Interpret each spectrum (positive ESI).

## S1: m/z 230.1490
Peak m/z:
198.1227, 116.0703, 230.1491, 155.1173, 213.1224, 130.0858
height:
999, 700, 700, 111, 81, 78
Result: The ion is C10H20N3O3+. (p = 0.98). Elutes at 227 s.
Peaks:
m/z 230.1491 precursor
m/z 213.1224 C10H17N2O3+ loss of NH3
m/z 198.1227 C9H16N3O2+ loss of CH4O
m/z 155.1173 C8H15N2O+ loss of C2H5NO2
m/z 130.0858 C6H12NO2+
m/z 116.0703 C5H10NO2+

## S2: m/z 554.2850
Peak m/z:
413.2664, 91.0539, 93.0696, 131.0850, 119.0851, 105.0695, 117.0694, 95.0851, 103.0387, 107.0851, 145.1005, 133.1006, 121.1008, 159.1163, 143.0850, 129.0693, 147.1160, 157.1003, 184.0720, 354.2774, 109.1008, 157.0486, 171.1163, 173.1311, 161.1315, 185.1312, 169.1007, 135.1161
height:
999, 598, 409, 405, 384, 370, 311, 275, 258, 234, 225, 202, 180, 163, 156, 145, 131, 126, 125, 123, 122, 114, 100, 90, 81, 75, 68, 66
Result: Level 3: related to LPE 22:6, with +CO (+27.9949 Da). 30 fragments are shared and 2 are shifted. So [M+H]+ of C28H44NO8P. Treat the relationship as a lead only. Elutes at 806 s.
Peaks:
m/z 413.2664 C26H37O4+
m/z 354.2774 C24H36NO+
m/z 185.1312 C14H17+
m/z 173.1311 C13H17+
m/z 171.1163 C13H15+
m/z 161.1315 C12H17+
m/z 159.1163 C12H15+
m/z 157.1003 C12H13+
m/z 157.0486 C7H9O4+
m/z 147.1160 C11H15+
m/z 145.1005 C11H13+
m/z 143.0850 C11H11+
m/z 135.1161 C10H15+
m/z 133.1006 C10H13+
m/z 131.0850 C10H11+
m/z 129.0693 C10H9+
m/z 121.1008 C9H13+
m/z 119.0851 C9H11+
m/z 117.0694 C9H9+
m/z 109.1008 C8H13+
m/z 107.0851 C8H11+
m/z 105.0695 C8H9+
m/z 95.0851 C7H11+
m/z 93.0696 C7H9+
m/z 91.0539 C7H7+

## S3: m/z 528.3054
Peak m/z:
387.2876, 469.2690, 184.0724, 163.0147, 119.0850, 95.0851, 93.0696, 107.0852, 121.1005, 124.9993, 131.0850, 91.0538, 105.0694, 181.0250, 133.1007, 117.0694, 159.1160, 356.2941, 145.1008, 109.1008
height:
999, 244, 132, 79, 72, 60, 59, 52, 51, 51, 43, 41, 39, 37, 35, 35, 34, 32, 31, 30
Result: The ion is C27H47NO7P+. (p = 1.00). Elutes at 917 s.
Peaks:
m/z 469.2690 C25H42O6P+ loss of C2H5NO
m/z 387.2876 C25H39O3+
m/z 184.0724 C5H15NO4P+
m/z 163.0147 C5H8O4P+
m/z 131.0850 C10H11+
m/z 124.9993 C2H6O4P+
m/z 121.1005 C9H13+
m/z 119.0850 C9H11+
m/z 107.0852 C8H11+
m/z 95.0851 C7H11+
m/z 93.0696 C7H9+
m/z 91.0538 C7H7+

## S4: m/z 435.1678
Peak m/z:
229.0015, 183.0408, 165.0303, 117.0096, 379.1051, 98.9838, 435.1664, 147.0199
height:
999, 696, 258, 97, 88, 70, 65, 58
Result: Likely formula C19H32O7P2 ([M+H]+, ion C19H33O7P2+). (p = 0.94). Elutes at 995 s.
Candidates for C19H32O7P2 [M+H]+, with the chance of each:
CC(C)(C)c1ccc(OP2OCC(CO)(COP(O)O)CO2)c(C(C)(C)C)c1 (in silico), p=20%
not listed, p=80%
Peaks:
m/z 435.1664 precursor
m/z 379.1051 C15H25O7P2+ loss of C4H8
m/z 229.0015 C5H11O6P2+
m/z 165.0303 C5H10O4P+
m/z 147.0199 C5H8O3P+
m/z 98.9838 H4O4P+

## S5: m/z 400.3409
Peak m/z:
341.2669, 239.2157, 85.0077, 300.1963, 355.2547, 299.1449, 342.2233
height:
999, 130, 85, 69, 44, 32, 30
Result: The ion is C23H46NO4+. Likely class: Fatty Acyls. (p = 0.97). Elutes at 1034 s.
Peaks:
m/z 341.2669 C20H37O4+ loss of C3H9N

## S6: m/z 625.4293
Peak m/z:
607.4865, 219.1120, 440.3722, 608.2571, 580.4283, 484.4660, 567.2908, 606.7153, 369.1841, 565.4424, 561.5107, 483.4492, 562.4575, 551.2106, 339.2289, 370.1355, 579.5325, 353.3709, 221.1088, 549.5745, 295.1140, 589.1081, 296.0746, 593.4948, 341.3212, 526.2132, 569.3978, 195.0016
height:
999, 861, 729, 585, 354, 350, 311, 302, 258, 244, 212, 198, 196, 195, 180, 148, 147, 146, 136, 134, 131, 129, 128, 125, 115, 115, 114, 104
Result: No confident match or formula. Elutes at 1341 s.

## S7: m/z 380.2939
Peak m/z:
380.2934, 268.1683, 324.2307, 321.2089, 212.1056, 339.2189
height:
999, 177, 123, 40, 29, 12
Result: Likely formula C26H37NO ([M+H]+, ion C26H38NO+). (p = 0.91). Elutes at 1385 s.
Candidates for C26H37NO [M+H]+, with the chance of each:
2-phenyl-N-(2,4,6-tritert-butylphenyl)acetamide, CC(C)(C)c1cc(C(C)(C)C)c(NC(=O)Cc2ccccc2)c(C(C)(C)C)c1, p=22%
Cc1ccc(C(=O)Nc2c(C(C)(C)C)cc(C(C)(C)C)cc2C(C)(C)C)cc1 (in silico), p=4%
not listed, p=74%
Peaks:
m/z 380.2934 precursor
m/z 324.2307 C22H30NO+ loss of C4H8
m/z 268.1683 C18H22NO+
m/z 212.1056 C14H14NO+

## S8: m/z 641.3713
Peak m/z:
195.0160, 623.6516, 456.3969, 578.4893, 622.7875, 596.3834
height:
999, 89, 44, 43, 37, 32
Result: Not annotated. Elutes at 2319 s.

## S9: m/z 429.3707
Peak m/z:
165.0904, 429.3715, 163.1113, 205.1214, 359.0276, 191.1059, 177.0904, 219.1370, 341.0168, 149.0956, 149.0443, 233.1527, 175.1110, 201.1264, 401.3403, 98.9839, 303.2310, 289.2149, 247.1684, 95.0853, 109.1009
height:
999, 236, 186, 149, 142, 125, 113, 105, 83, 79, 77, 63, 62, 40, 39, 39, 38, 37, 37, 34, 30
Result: The ion is C29H49O2+. (p = 0.99). Elutes at 2372 s.
Peaks:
m/z 429.3715 precursor
m/z 233.1527 C15H21O2+
m/z 219.1370 C14H19O2+
m/z 205.1214 C13H17O2+
m/z 201.1264 C14H17O+
m/z 191.1059 C12H15O2+
m/z 177.0904 C11H13O2+
m/z 175.1110 C12H15O+
m/z 165.0904 C10H13O2+
m/z 163.1113 C11H15O+
m/z 149.0956 C10H13O+

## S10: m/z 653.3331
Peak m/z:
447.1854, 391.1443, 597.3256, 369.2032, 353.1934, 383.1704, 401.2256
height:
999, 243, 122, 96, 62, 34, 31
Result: Level 4: C36H41FN8O3 | [M+H]+. Elutes at 2437 s.
Peaks:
m/z 597.3256 C33H41N8O3+ loss of C3HF

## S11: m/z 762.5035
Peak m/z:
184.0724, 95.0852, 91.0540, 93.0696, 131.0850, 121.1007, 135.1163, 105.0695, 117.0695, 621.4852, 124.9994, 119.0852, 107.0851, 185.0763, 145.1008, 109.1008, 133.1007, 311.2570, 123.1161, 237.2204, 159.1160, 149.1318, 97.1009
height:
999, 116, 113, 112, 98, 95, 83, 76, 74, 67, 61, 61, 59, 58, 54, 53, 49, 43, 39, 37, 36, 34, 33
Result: The ion is C43H73NO8P+. (p = 1.00). Elutes at 2597 s.
Peaks:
m/z 621.4852 C41H65O4+
m/z 311.2570 C19H35O3+
m/z 184.0724 C5H15NO4P+
m/z 145.1008 C11H13+
m/z 135.1163 C10H15+
m/z 133.1007 C10H13+
m/z 131.0850 C10H11+
m/z 124.9994 C2H6O4P+
m/z 121.1007 C9H13+
m/z 119.0852 C9H11+
m/z 117.0695 C9H9+
m/z 109.1008 C8H13+
m/z 107.0851 C8H11+
m/z 105.0695 C8H9+
m/z 95.0852 C7H11+
m/z 93.0696 C7H9+
m/z 91.0540 C7H7+

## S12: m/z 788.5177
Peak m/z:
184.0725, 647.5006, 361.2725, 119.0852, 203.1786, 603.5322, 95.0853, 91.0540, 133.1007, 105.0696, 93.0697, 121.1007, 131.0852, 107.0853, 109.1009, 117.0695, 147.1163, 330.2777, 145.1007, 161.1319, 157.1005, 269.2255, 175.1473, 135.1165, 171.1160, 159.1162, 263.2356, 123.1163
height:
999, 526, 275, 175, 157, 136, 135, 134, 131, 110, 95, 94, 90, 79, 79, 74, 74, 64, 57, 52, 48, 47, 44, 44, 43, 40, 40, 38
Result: The ion is C45H75NO8P+. (p = 1.00). Elutes at 2753 s.
Peaks:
m/z 647.5006 C43H67O4+
m/z 603.5322 C39H71O4+
m/z 361.2725 C23H37O3+
m/z 330.2777 C22H36NO+
m/z 269.2255 C20H29+
m/z 263.2356 C18H31O+
m/z 203.1786 C15H23+
m/z 184.0725 C5H15NO4P+
m/z 175.1473 C13H19+
m/z 171.1160 C13H15+
m/z 161.1319 C12H17+
m/z 159.1162 C12H15+
m/z 157.1005 C12H13+
m/z 147.1163 C11H15+
m/z 145.1007 C11H13+
m/z 135.1165 C10H15+
m/z 133.1007 C10H13+
m/z 131.0852 C10H11+
m/z 121.1007 C9H13+
m/z 119.0852 C9H11+
m/z 117.0695 C9H9+
m/z 109.1009 C8H13+
m/z 107.0853 C8H11+
m/z 105.0696 C8H9+
m/z 95.0853 C7H11+
m/z 93.0697 C7H9+
m/z 91.0540 C7H7+

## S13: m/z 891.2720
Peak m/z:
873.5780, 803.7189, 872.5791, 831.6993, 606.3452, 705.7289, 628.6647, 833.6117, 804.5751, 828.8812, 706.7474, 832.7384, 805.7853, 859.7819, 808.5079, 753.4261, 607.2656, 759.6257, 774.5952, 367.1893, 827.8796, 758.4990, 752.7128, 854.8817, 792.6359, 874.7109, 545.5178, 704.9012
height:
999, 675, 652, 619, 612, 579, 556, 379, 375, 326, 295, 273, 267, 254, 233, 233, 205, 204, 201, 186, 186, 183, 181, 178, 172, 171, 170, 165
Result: Unassigned. Elutes at 2801 s.

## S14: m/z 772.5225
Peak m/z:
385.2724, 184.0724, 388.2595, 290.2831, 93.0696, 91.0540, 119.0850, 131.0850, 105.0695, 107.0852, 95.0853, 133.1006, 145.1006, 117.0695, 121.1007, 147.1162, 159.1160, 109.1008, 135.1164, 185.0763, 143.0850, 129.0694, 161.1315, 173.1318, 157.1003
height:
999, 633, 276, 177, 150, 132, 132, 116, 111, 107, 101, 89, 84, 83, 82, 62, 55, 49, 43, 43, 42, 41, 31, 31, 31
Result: The ion is C45H75NO7P+. Likely class: Glycerophospholipids. (p = 0.99). Elutes at 2898 s.
Peaks:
m/z 388.2595 C20H39NO4P+
m/z 385.2724 C25H37O3+
m/z 290.2831 C20H36N+
m/z 184.0724 C5H15NO4P+
m/z 159.1160 C12H15+
m/z 147.1162 C11H15+
m/z 145.1006 C11H13+
m/z 143.0850 C11H11+
m/z 135.1164 C10H15+
m/z 133.1006 C10H13+
m/z 131.0850 C10H11+
m/z 129.0694 C10H9+
m/z 121.1007 C9H13+
m/z 119.0850 C9H11+
m/z 117.0695 C9H9+
m/z 109.1008 C8H13+
m/z 107.0852 C8H11+
m/z 105.0695 C8H9+
m/z 95.0853 C7H11+
m/z 93.0696 C7H9+
m/z 91.0540 C7H7+

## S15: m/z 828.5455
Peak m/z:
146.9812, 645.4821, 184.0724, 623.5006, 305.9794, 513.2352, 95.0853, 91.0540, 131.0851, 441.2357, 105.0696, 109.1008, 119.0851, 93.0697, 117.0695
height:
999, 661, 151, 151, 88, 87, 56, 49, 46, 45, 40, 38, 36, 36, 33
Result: [M+Na]+ of PC 38:6, C46H80NO8P. (p = 0.92). Elutes at 2904 s.
Peaks:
m/z 513.2352 C27H39NaO6P+
m/z 441.2357 C21H39NaO6P+
m/z 146.9812 C2H5NaO4P+
m/z 131.0851 C10H11+
m/z 95.0853 C7H11+
m/z 91.0540 C7H7+

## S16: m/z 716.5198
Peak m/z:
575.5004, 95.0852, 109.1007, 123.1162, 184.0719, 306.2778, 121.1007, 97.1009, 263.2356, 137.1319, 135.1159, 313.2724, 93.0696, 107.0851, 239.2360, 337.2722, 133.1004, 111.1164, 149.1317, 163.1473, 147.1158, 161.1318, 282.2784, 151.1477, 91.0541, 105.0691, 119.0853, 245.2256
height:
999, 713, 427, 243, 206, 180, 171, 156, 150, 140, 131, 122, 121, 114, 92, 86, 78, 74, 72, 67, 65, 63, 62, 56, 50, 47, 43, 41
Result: The ion is C39H75NO8P+. (p = 1.00). Elutes at 3032 s.
Peaks:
m/z 575.5004 C37H67O4+
m/z 337.2722 C21H37O3+
m/z 313.2724 C19H37O3+
m/z 306.2778 C20H36NO+
m/z 282.2784 C18H36NO+
m/z 263.2356 C18H31O+
m/z 245.2256 C18H29+
m/z 239.2360 C16H31O+
m/z 184.0719 C5H15NO4P+
m/z 163.1473 C12H19+
m/z 161.1318 C12H17+
m/z 151.1477 C11H19+
m/z 149.1317 C11H17+
m/z 147.1158 C11H15+
m/z 137.1319 C10H17+
m/z 135.1159 C10H15+
m/z 133.1004 C10H13+
m/z 123.1162 C9H15+
m/z 121.1007 C9H13+
m/z 119.0853 C9H11+
m/z 111.1164 C8H15+
m/z 109.1007 C8H13+
m/z 107.0851 C8H11+
m/z 105.0691 C8H9+
m/z 97.1009 C7H13+
m/z 95.0852 C7H11+
m/z 93.0696 C7H9+
m/z 91.0541 C7H7+

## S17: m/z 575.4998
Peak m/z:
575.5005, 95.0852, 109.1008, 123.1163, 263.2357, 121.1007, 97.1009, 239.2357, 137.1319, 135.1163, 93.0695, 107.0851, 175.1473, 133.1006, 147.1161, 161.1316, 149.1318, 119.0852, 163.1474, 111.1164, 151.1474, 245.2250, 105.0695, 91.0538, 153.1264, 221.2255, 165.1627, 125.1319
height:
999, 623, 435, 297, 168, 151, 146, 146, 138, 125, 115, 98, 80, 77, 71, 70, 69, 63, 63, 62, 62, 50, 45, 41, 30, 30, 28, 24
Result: The ion is C37H67O4+. Likely class: Glycerolipids. (p = 0.99). Elutes at 3045 s.
Peaks:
m/z 575.5005 precursor
m/z 263.2357 C18H31O+
m/z 245.2250 C18H29+
m/z 239.2357 C16H31O+
m/z 221.2255 C16H29+
m/z 175.1473 C13H19+
m/z 165.1627 C12H21+
m/z 163.1474 C12H19+
m/z 161.1316 C12H17+
m/z 153.1264 C10H17O+
m/z 151.1474 C11H19+
m/z 149.1318 C11H17+
m/z 147.1161 C11H15+
m/z 137.1319 C10H17+
m/z 135.1163 C10H15+
m/z 133.1006 C10H13+
m/z 123.1163 C9H15+
m/z 121.1007 C9H13+
m/z 119.0852 C9H11+
m/z 111.1164 C8H15+
m/z 109.1008 C8H13+
m/z 107.0851 C8H11+
m/z 105.0695 C8H9+
m/z 97.1009 C7H13+
m/z 95.0852 C7H11+
m/z 93.0695 C7H9+
m/z 91.0538 C7H7+

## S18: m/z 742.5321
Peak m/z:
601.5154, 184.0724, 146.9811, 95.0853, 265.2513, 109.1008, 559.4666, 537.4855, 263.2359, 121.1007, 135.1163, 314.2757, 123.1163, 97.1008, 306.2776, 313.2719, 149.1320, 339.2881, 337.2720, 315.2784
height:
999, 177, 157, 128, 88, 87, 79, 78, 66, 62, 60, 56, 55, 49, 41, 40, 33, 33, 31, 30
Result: The ion is C41H77NO8P+. (p = 1.00). Elutes at 3062 s.
Peaks:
m/z 601.5154 C39H69O4+
m/z 537.4855 C34H65O4+
m/z 313.2719 C19H37O3+
m/z 306.2776 C20H36NO+
m/z 265.2513 C18H33O+
m/z 263.2359 C18H31O+
m/z 184.0724 C5H15NO4P+
m/z 135.1163 C10H15+
m/z 123.1163 C9H15+
m/z 121.1007 C9H13+
m/z 109.1008 C8H13+
m/z 97.1008 C7H13+
m/z 95.0853 C7H11+

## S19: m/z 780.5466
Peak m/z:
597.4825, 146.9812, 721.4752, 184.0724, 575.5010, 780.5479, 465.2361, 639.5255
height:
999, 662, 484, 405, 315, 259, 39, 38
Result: Likely formula C42H80NO8P ([M+Na]+, ion C42H80NNaO8P+). (p = 0.96). Elutes at 3098 s.
Peaks:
m/z 780.5479 precursor
m/z 721.4752 C39H71NaO8P+ loss of C3H9N
m/z 146.9812 C2H5NaO4P+

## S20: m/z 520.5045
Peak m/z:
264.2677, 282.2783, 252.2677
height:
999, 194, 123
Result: Level 3: Cer 18:1;O2/16:0 | C34H67NO3 | [M+H-H2O]+. Elutes at 3190 s.
Peaks:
m/z 282.2783 C18H36NO+
m/z 264.2677 C18H34N+
m/z 252.2677 C17H34N+

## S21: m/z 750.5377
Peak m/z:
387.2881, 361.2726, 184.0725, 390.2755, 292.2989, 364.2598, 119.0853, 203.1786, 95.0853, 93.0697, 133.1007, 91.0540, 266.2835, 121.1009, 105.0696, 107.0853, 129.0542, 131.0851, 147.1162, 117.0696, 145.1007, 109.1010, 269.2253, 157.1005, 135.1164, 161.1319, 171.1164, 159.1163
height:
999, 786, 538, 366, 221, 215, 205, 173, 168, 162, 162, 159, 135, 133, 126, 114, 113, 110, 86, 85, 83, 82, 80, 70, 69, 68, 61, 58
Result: The ion is C43H77NO7P+. (p = 1.00). Elutes at 3205 s.
Peaks:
m/z 390.2755 C20H41NO4P+
m/z 387.2881 C25H39O3+
m/z 364.2598 C18H39NO4P+
m/z 361.2726 C23H37O3+
m/z 292.2989 C20H38N+
m/z 269.2253 C20H29+
m/z 266.2835 C18H36N+
m/z 203.1786 C15H23+
m/z 184.0725 C5H15NO4P+
m/z 171.1164 C13H15+
m/z 161.1319 C12H17+
m/z 159.1163 C12H15+
m/z 157.1005 C12H13+
m/z 147.1162 C11H15+
m/z 145.1007 C11H13+
m/z 135.1164 C10H15+
m/z 133.1007 C10H13+
m/z 131.0851 C10H11+
m/z 129.0542 C6H9O3+
m/z 121.1009 C9H13+
m/z 119.0853 C9H11+
m/z 117.0696 C9H9+
m/z 109.1010 C8H13+
m/z 107.0853 C8H11+
m/z 105.0696 C8H9+
m/z 95.0853 C7H11+
m/z 93.0697 C7H9+
m/z 91.0540 C7H7+

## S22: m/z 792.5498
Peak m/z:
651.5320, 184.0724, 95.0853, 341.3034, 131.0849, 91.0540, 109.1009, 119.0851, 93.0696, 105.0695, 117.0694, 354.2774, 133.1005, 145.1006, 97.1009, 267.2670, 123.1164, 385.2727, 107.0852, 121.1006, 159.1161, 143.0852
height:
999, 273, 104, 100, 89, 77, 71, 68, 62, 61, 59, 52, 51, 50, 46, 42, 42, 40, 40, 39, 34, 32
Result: The ion is C45H79NO8P+. (p = 1.00). Elutes at 3216 s.
Peaks:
m/z 651.5320 C43H71O4+
m/z 385.2727 C25H37O3+
m/z 354.2774 C24H36NO+
m/z 341.3034 C21H41O3+
m/z 267.2670 C18H35O+
m/z 184.0724 C5H15NO4P+
m/z 145.1006 C11H13+
m/z 133.1005 C10H13+
m/z 131.0849 C10H11+
m/z 123.1164 C9H15+
m/z 119.0851 C9H11+
m/z 117.0694 C9H9+
m/z 109.1009 C8H13+
m/z 107.0852 C8H11+
m/z 105.0695 C8H9+
m/z 97.1009 C7H13+
m/z 95.0853 C7H11+
m/z 93.0696 C7H9+
m/z 91.0540 C7H7+

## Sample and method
Organism or sample type: Mus musculus
Instrument: LTQ Orbitrap Velos Pro
Study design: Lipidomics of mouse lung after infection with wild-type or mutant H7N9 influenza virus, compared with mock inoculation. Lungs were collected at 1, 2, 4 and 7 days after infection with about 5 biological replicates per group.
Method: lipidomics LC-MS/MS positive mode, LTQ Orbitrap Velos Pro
Material: lung
Time: 2 days
Title: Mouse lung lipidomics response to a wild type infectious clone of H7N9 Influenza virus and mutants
Keywords: omics, lipidomics, H7N9
MassIVE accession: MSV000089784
